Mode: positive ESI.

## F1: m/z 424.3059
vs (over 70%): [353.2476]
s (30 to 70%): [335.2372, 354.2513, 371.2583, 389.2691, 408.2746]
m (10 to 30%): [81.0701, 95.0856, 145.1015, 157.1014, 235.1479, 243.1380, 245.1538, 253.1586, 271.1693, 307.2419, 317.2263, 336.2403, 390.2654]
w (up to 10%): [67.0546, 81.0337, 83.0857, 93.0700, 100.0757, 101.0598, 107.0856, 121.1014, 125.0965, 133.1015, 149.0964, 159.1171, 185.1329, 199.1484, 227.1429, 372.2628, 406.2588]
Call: Composition C24H42NO5+; not identified further. Likely class: Steroids and steroid derivatives. (p = 1.00). Eluted at 4.0 min.
Fragment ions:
- 67.0546: C5H7+
- 81.0337: C5H5O+
- 81.0701: C6H9+
- 83.0857: C6H11+
- 93.0700: C7H9+
- 95.0856: C7H11+
- 101.0598: C5H9O2+
- 107.0856: C8H11+
- 121.1014: C9H13+
- 125.0965: C8H13O+
- 133.1015: C10H13+
- 145.1015: C11H13+
- 149.0964: C10H13O+
- 157.1014: C12H13+
- 159.1171: C12H15+
- 185.1329: C14H17+
- 199.1484: C15H19+
- 227.1429: C16H19O+
- 307.2419: C23H31+
- 335.2372: C24H31O+
- 353.2476: C24H33O2+
- 371.2583: C24H35O3+
- 389.2691: C24H37O4+
- 390.2654: C23H36NO4+
- 408.2746: C23H38NO5+

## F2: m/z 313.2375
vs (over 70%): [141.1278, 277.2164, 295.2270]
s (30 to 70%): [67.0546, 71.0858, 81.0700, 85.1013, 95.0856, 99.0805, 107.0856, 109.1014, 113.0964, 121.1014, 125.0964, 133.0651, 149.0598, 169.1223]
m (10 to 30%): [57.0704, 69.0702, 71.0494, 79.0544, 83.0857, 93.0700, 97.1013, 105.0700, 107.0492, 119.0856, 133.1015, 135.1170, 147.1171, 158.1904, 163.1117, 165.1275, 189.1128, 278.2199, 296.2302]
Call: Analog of FA 18:3;O; mass difference +18.0106, +H2O. That gives C18H33O4+. The scaffold is a hypothesis. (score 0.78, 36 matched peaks). Eluted at 4.2 min.
Fragment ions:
- 57.0704: C4H9+
- 67.0546: C5H7+
- 69.0702: C5H9+
- 71.0494: C4H7O+
- 71.0858: C5H11+
- 79.0544: C6H7+
- 81.0700: C6H9+
- 83.0857: C6H11+
- 85.1013: C6H13+
- 93.0700: C7H9+
- 95.0856: C7H11+
- 97.1013: C7H13+
- 99.0805: C6H11O+
- 105.0700: C8H9+
- 107.0492: C7H7O+
- 107.0856: C8H11+
- 109.1014: C8H13+
- 113.0964: C7H13O+
- 119.0856: C9H11+
- 121.1014: C9H13+
- 125.0964: C8H13O+
- 133.1015: C10H13+
- 135.1170: C10H15+
- 141.1278: C9H17O+
- 147.1171: C11H15+
- 163.1117: C11H15O+
- 165.1275: C11H17O+
- 169.1223: C10H17O2+
- 277.2164: C18H29O2+
- 295.2270: C18H31O3+

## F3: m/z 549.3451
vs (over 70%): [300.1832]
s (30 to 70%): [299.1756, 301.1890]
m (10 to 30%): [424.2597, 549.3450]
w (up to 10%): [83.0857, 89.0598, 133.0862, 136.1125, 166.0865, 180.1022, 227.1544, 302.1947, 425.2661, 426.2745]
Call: No annotation. Eluted at 3.7 min.

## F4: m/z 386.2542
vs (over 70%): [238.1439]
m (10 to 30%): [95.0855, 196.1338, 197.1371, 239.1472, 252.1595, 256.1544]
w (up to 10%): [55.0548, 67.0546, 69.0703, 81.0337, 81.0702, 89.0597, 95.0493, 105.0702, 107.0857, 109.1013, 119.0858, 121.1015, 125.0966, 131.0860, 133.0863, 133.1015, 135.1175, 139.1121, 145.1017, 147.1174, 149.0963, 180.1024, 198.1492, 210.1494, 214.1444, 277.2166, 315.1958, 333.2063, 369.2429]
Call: Composition C20H36NO6+; not identified further. (p = 0.93). Eluted at 4.1 min.
Fragment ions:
- 81.0337: C5H5O+
- 81.0702: C6H9+
- 89.0597: C4H9O2+
- 95.0493: C6H7O+
- 95.0855: C7H11+
- 107.0857: C8H11+
- 109.1013: C8H13+
- 119.0858: C9H11+
- 121.1015: C9H13+
- 133.0863: C6H13O3+
- 133.1015: C10H13+
- 135.1175: C10H15+
- 145.1017: C11H13+
- 147.1174: C11H15+
- 149.0963: C10H13O+
- 180.1024: C10H14NO2+
- 196.1338: C11H18NO2+
- 214.1444: C11H20NO3+
- 238.1439: C13H20NO3+
- 252.1595: C14H22NO3+
- 256.1544: C13H22NO4+
- 333.2063: C20H29O4+

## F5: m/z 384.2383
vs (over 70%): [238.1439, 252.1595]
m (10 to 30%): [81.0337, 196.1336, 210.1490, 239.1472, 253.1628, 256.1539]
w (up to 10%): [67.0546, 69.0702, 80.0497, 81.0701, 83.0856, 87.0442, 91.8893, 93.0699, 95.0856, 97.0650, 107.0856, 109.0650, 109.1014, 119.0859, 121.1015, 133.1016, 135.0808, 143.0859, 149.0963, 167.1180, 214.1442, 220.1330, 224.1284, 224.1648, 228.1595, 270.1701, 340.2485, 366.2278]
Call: Composition C20H34NO6+; not identified further. (p = 0.97). Eluted at 4.0 min.
Fragment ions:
- 67.0546: C5H7+
- 69.0702: C5H9+
- 80.0497: C5H6N+
- 81.0337: C5H5O+
- 81.0701: C6H9+
- 83.0856: C6H11+
- 87.0442: C4H7O2+
- 93.0699: C7H9+
- 95.0856: C7H11+
- 97.0650: C6H9O+
- 107.0856: C8H11+
- 109.0650: C7H9O+
- 119.0859: C9H11+
- 121.1015: C9H13+
- 133.1016: C10H13+
- 135.0808: C9H11O+
- 149.0963: C10H13O+
- 196.1336: C11H18NO2+
- 210.1490: C12H20NO2+
- 214.1442: C11H20NO3+
- 224.1284: C12H18NO3+
- 228.1595: C12H22NO3+
- 238.1439: C13H20NO3+
- 252.1595: C14H22NO3+
- 256.1539: C13H22NO4+
- 270.1701: C14H24NO4+
- 340.2485: C19H34NO4+
- 366.2278: C20H32NO5+

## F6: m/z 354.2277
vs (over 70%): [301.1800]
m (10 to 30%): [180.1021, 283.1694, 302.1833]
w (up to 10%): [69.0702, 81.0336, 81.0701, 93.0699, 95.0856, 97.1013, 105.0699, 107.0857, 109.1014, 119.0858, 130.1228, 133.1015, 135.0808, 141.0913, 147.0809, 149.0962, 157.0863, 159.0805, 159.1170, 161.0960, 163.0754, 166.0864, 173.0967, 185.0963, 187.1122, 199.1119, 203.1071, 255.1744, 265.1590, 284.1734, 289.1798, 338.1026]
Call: C19H32NO5+; most likely C19H28O5 as [M+NH4]+. No structure assigned. (p = 0.96). Eluted at 3.7 min.
Fragment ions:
- 81.0701: C6H9+
- 95.0856: C7H11+
- 107.0857: C8H11+
- 109.1014: C8H13+
- 119.0858: C9H11+
- 141.0913: C8H13O2+
- 147.0809: C10H11O+
- 159.0805: C11H11O+
- 161.0960: C11H13O+
- 163.0754: C10H11O2+
- 166.0864: C9H12NO2+
- 173.0967: C12H13O+
- 180.1021: C10H14NO2+
- 187.1122: C13H15O+
- 255.1744: C18H23O+
- 283.1694: C19H23O2+
- 301.1800: C19H25O3+

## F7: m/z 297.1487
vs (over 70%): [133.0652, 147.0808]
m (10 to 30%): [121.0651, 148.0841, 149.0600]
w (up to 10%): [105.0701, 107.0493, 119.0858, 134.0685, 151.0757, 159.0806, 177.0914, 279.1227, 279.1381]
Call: Composition C19H21O3+; not identified further. (p = 1.00). Eluted at 3.7 min.
Fragment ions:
- 105.0701: C8H9+
- 107.0493: C7H7O+
- 121.0651: C8H9O+
- 133.0652: C9H9O+
- 147.0808: C10H11O+
- 149.0600: C9H9O2+
- 151.0757: C9H11O2+
- 159.0806: C11H11O+

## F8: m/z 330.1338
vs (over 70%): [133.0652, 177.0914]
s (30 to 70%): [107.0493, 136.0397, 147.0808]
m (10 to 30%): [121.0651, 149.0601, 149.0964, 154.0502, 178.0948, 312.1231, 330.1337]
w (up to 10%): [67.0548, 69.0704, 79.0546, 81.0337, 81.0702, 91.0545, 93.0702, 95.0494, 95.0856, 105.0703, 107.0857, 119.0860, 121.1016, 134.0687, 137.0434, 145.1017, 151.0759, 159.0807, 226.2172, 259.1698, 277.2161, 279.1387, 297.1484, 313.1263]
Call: Composition C18H20NO5+; not identified further. (p = 0.99). Eluted at 3.7 min.
Fragment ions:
- 81.0337: C5H5O+
- 81.0702: C6H9+
- 91.0545: C7H7+
- 93.0702: C7H9+
- 95.0856: C7H11+
- 105.0703: C8H9+
- 107.0493: C7H7O+
- 107.0857: C8H11+
- 119.0860: C9H11+
- 121.0651: C8H9O+
- 121.1016: C9H13+
- 133.0652: C9H9O+
- 136.0397: C7H6NO2+
- 147.0808: C10H11O+
- 149.0601: C9H9O2+
- 149.0964: C10H13O+
- 151.0759: C9H11O2+
- 154.0502: C7H8NO3+
- 159.0807: C11H11O+
- 177.0914: C11H13O2+
- 312.1231: C18H18NO4+
- 330.1337: C18H20NO5+ precursor

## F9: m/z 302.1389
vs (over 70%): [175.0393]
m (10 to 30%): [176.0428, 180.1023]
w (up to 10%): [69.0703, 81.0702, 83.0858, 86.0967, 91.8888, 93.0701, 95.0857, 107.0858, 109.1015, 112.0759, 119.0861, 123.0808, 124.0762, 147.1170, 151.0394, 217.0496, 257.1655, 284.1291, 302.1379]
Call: C17H20NO4+; most likely C17H19NO4 as [M+H]+. No structure assigned. (p = 0.88). Eluted at 4.2 min.
Fragment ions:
- 81.0702: C6H9+
- 86.0967: C5H12N+
- 95.0857: C7H11+
- 112.0759: C6H10NO+
- 124.0762: C7H10NO+
- 175.0393: C10H7O3+
- 180.1023: C10H14NO2+
- 217.0496: C12H9O4+
- 284.1291: C17H18NO3+
- 302.1379: C17H20NO4+ precursor
Candidates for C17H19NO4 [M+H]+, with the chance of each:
- 0.15 CC(=O)C(=Cc1ccc2c(c1)OCO2)C(=O)N1CCCCC1 (in silico)
- 0.85 none of these

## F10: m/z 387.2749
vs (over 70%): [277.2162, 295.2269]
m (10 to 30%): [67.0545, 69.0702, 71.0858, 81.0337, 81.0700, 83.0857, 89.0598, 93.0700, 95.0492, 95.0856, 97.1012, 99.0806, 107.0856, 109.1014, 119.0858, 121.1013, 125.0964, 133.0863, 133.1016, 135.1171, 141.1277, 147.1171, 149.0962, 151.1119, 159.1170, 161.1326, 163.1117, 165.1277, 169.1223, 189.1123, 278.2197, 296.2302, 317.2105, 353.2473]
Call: C21H39O6+; most likely C21H38O6 as [M+H]+. No structure assigned. (p = 0.92). Eluted at 4.0 min.
Fragment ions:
- 67.0545: C5H7+
- 69.0702: C5H9+
- 71.0858: C5H11+
- 81.0337: C5H5O+
- 81.0700: C6H9+
- 83.0857: C6H11+
- 93.0700: C7H9+
- 95.0492: C6H7O+
- 95.0856: C7H11+
- 97.1012: C7H13+
- 99.0806: C6H11O+
- 107.0856: C8H11+
- 109.1014: C8H13+
- 119.0858: C9H11+
- 121.1013: C9H13+
- 125.0964: C8H13O+
- 133.1016: C10H13+
- 135.1171: C10H15+
- 141.1277: C9H17O+
- 147.1171: C11H15+
- 149.0962: C10H13O+
- 151.1119: C10H15O+
- 159.1170: C12H15+
- 161.1326: C12H17+
- 163.1117: C11H15O+
- 165.1277: C11H17O+
- 169.1223: C10H17O2+
- 189.1123: C9H17O4+
- 277.2162: C18H29O2+
- 295.2269: C18H31O3+
- 317.2105: C20H29O3+

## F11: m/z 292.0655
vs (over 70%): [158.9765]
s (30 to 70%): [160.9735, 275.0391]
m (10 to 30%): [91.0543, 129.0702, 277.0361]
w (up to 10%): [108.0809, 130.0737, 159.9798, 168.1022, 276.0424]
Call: Composition C16H16Cl2N+; not identified further. Likely class: Tetralins. (p = 0.99). Eluted at 3.8 min.
Fragment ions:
- 91.0543: C7H7+
- 129.0702: C10H9+
- 158.9765: C7H5Cl2+
- 275.0391: C16H13Cl2+

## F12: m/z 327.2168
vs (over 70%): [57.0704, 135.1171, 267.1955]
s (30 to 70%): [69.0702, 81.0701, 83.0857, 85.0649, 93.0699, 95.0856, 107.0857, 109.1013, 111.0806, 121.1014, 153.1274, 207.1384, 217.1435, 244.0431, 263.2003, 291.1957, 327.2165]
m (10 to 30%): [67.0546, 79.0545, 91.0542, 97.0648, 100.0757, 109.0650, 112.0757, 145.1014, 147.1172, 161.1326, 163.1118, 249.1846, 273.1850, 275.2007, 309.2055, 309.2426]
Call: Tentative composition C18H31O5+. (p = 0.77). Eluted at 4.1 min.
Fragment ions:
- 57.0704: C4H9+
- 67.0546: C5H7+
- 69.0702: C5H9+
- 79.0545: C6H7+
- 81.0701: C6H9+
- 83.0857: C6H11+
- 85.0649: C5H9O+
- 91.0542: C7H7+
- 93.0699: C7H9+
- 95.0856: C7H11+
- 97.0648: C6H9O+
- 107.0857: C8H11+
- 109.0650: C7H9O+
- 109.1013: C8H13+
- 111.0806: C7H11O+
- 121.1014: C9H13+
- 135.1171: C10H15+
- 145.1014: C11H13+
- 147.1172: C11H15+
- 153.1274: C10H17O+
- 161.1326: C12H17+
- 163.1118: C11H15O+
- 207.1384: C13H19O2+
- 217.1435: C11H21O4+
- 249.1846: C16H25O2+
- 263.2003: C17H27O2+
- 267.1955: C16H27O3+
- 273.1850: C18H25O2+
- 291.1957: C18H27O3+
- 309.2055: C18H29O4+
- 327.2165: C18H31O5+ precursor

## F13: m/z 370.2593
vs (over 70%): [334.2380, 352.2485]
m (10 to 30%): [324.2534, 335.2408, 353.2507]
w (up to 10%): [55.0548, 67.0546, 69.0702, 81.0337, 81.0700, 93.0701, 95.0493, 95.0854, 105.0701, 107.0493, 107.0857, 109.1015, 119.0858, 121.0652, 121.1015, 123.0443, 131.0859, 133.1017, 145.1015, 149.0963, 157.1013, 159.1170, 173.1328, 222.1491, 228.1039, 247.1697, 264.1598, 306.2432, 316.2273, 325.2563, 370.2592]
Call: Composition C20H36NO5+; not identified further. (p = 1.00). Eluted at 3.8 min.
Fragment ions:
- 69.0702: C5H9+
- 81.0337: C5H5O+
- 81.0700: C6H9+
- 93.0701: C7H9+
- 95.0854: C7H11+
- 105.0701: C8H9+
- 107.0857: C8H11+
- 119.0858: C9H11+
- 121.1015: C9H13+
- 123.0443: C7H7O2+
- 145.1015: C11H13+
- 173.1328: C13H17+
- 306.2432: C19H32NO2+
- 316.2273: C20H30NO2+
- 324.2534: C19H34NO3+
- 334.2380: C20H32NO3+
- 352.2485: C20H34NO4+
- 370.2592: C20H36NO5+ precursor

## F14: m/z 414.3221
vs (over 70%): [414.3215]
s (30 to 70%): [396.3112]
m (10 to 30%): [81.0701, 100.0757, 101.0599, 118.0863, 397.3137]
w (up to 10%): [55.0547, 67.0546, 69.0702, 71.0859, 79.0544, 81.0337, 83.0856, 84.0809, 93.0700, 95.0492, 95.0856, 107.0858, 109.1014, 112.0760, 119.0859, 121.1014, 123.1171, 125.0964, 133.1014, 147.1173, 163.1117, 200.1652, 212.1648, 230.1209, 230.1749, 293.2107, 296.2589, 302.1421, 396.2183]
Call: Tentative composition C23H44NO5+. (p = 0.86). Eluted at 3.9 min.
Fragment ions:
- 55.0547: C4H7+
- 67.0546: C5H7+
- 69.0702: C5H9+
- 71.0859: C5H11+
- 79.0544: C6H7+
- 81.0337: C5H5O+
- 81.0701: C6H9+
- 83.0856: C6H11+
- 84.0809: C5H10N+
- 93.0700: C7H9+
- 95.0492: C6H7O+
- 95.0856: C7H11+
- 100.0757: C5H10NO+
- 101.0599: C5H9O2+
- 107.0858: C8H11+
- 109.1014: C8H13+
- 112.0760: C6H10NO+
- 118.0863: C5H12NO2+
- 119.0859: C9H11+
- 121.1014: C9H13+
- 123.1171: C9H15+
- 125.0964: C8H13O+
- 133.1014: C10H13+
- 147.1173: C11H15+
- 163.1117: C11H15O+
- 200.1652: C11H22NO2+
- 212.1648: C12H22NO2+
- 230.1749: C12H24NO3+
- 296.2589: C18H34NO2+
- 396.3112: C23H42NO4+
- 414.3215: C23H44NO5+ precursor

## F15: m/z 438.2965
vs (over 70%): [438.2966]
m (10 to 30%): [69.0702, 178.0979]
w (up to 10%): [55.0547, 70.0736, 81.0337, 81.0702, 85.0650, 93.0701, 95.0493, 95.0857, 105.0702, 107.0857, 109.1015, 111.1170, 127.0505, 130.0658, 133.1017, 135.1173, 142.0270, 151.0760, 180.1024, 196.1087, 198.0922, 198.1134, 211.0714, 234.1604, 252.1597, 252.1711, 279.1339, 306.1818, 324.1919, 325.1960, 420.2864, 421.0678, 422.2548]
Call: Tentative composition C23H40N3O5+. (p = 0.83). Eluted at 3.8 min.
Fragment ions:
- 55.0547: C4H7+
- 69.0702: C5H9+
- 81.0337: C5H5O+
- 81.0702: C6H9+
- 85.0650: C5H9O+
- 93.0701: C7H9+
- 95.0493: C6H7O+
- 95.0857: C7H11+
- 105.0702: C8H9+
- 107.0857: C8H11+
- 109.1015: C8H13+
- 111.1170: C8H15+
- 127.0505: C5H7N2O2+
- 130.0658: C9H8N+
- 133.1017: C10H13+
- 135.1173: C10H15+
- 151.0760: C9H11O2+
- 178.0979: C9H12N3O+
- 196.1087: C9H14N3O2+
- 198.0922: C13H12NO+
- 198.1134: C10H16NO3+
- 211.0714: C9H11N2O4+
- 234.1604: C13H20N3O+
- 252.1597: C14H22NO3+
- 252.1711: C13H22N3O2+
- 279.1339: C14H19N2O4+
- 306.1818: C16H24N3O3+
- 324.1919: C16H26N3O4+
- 420.2864: C23H38N3O4+
- 438.2966: C23H40N3O5+ precursor

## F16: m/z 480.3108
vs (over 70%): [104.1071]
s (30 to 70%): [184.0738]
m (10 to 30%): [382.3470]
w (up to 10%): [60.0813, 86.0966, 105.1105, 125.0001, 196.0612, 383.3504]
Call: Fragments are those of a lysophosphatidylcholine. Mass fits LPC 15:1, C23H46NO7P, as [M+H]+. Eluted at 3.7 min.
Fragment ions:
- 86.0966: C5H12N+
- 104.1071: C5H14NO+
- 184.0738: C5H15NO4P+
- 196.0612: C9H10NO4+

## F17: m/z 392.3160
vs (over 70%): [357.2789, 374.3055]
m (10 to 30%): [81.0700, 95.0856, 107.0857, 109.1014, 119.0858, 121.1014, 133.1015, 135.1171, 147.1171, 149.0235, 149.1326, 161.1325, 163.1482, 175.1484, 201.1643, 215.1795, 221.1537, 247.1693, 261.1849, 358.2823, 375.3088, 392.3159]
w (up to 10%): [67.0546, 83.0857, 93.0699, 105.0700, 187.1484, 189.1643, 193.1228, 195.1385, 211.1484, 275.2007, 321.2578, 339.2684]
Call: Composition C24H42NO3+; not identified further. Likely class: Steroids and steroid derivatives. (p = 1.00). Eluted at 3.9 min.
Fragment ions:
- 67.0546: C5H7+
- 81.0700: C6H9+
- 83.0857: C6H11+
- 93.0699: C7H9+
- 95.0856: C7H11+
- 105.0700: C8H9+
- 107.0857: C8H11+
- 109.1014: C8H13+
- 119.0858: C9H11+
- 121.1014: C9H13+
- 133.1015: C10H13+
- 135.1171: C10H15+
- 147.1171: C11H15+
- 149.0235: C8H5O3+
- 149.1326: C11H17+
- 161.1325: C12H17+
- 163.1482: C12H19+
- 175.1484: C13H19+
- 187.1484: C14H19+
- 189.1643: C14H21+
- 193.1228: C12H17O2+
- 195.1385: C12H19O2+
- 201.1643: C15H21+
- 211.1484: C16H19+
- 215.1795: C16H23+
- 221.1537: C14H21O2+
- 247.1693: C16H23O2+
- 261.1849: C17H25O2+
- 275.2007: C18H27O2+
- 321.2578: C24H33+
- 339.2684: C24H35O+
- 357.2789: C24H37O2+
- 374.3055: C24H40NO2+
- 392.3159: C24H42NO3+ precursor

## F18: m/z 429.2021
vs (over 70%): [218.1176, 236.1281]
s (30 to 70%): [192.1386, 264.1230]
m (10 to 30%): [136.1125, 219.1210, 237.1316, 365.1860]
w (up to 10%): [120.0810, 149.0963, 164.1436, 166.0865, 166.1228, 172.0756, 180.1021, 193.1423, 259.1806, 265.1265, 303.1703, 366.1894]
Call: C23H29N2O6+; most likely C23H28N2O6 as [M+H]+. No structure assigned. Likely class: Carboxylic acids and derivatives. (p = 0.95). Eluted at 4.0 min.
Fragment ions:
- 120.0810: C8H10N+
- 136.1125: C9H14N+
- 164.1436: C11H18N+
- 166.0865: C9H12NO2+
- 166.1228: C10H16NO+
- 192.1386: C12H18NO+
- 218.1176: C13H16NO2+
- 236.1281: C13H18NO3+
- 259.1806: C16H23N2O+
- 264.1230: C14H18NO4+
- 303.1703: C17H23N2O3+
- 365.1860: C22H25N2O3+

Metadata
Organism: Homo sapiens
Acquired on: Q Exactive
Preparation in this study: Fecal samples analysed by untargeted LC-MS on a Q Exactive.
Clinical group: inflammatory bowel disease
Material: feces
Study: IBD Stool Samples Metabolomics
